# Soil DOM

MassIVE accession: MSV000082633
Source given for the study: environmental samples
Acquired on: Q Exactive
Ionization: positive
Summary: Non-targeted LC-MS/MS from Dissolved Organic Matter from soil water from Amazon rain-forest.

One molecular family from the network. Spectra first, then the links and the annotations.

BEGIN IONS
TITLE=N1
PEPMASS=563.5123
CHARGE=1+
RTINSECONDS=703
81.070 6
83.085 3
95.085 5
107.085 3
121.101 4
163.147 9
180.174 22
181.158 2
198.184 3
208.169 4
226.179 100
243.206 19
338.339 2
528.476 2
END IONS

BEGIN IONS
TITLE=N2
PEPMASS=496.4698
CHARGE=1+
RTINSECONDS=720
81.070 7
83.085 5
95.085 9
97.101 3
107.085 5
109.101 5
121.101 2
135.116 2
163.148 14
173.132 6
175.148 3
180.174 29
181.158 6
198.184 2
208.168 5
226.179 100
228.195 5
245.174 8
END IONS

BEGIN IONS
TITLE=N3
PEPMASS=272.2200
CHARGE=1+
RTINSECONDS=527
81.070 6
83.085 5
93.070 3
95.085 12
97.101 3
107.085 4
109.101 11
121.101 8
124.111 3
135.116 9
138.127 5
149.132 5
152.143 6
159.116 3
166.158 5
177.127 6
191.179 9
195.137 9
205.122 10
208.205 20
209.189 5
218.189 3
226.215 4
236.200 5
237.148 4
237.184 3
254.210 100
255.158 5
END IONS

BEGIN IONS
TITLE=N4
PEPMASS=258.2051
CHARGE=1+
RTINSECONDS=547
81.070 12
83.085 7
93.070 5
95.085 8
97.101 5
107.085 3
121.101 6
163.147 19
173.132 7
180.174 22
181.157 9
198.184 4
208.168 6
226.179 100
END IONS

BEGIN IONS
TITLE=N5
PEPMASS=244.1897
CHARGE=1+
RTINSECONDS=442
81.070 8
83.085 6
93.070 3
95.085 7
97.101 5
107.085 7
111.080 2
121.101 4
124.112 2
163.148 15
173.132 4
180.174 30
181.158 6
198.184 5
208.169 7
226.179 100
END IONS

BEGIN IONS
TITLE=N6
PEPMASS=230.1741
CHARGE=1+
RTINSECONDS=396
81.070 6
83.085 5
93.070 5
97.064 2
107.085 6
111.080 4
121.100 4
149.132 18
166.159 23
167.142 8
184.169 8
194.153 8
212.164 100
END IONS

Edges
N5 vs N6: delta m/z 14.016, +CH2
N4 vs N5: delta m/z 14.015, +CH2
N2 vs N5: delta m/z 252.280, +C18H36
N1 vs N5: delta m/z 319.323, +C22H41N
N3 vs N5: delta m/z 28.030, +C2H4

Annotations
N5: The precursor loses H2O (water) to 226.179. Level 2: N-Undecanoylglycine | C13H25NO3 | [M+H]+ | CCCCCCCCCCC(=O)NCC(=O)O Chain, branch and double-bond positions are not determined. Class: Organic acids and derivatives / Carboxylic acids and derivatives.
N6: Ion C12H24NO3+, likely [M+H]+ of C12H23NO3; structure open. Class: Fatty Acyls. Estimated probability 0.98.
N4: Main product ions: 226.179 C13H24NO2+, 180.174 C12H22N+, 163.147 C12H19+. Ion C14H28NO3+, likely [M+H]+ of C14H27NO3; structure open. Class: Fatty Acyls. Estimated probability 0.99.
N2: Peaks explained: 226.179 C13H24NO2+, 180.174 C12H22N+, 163.148 C12H19+. Level 4: C31H62NO3+.
N1: Best ion formula, uncertain: C35H67N2O3+.
N3: Ion C15H30NO3+, likely [M+H]+ of C15H29NO3; structure open.
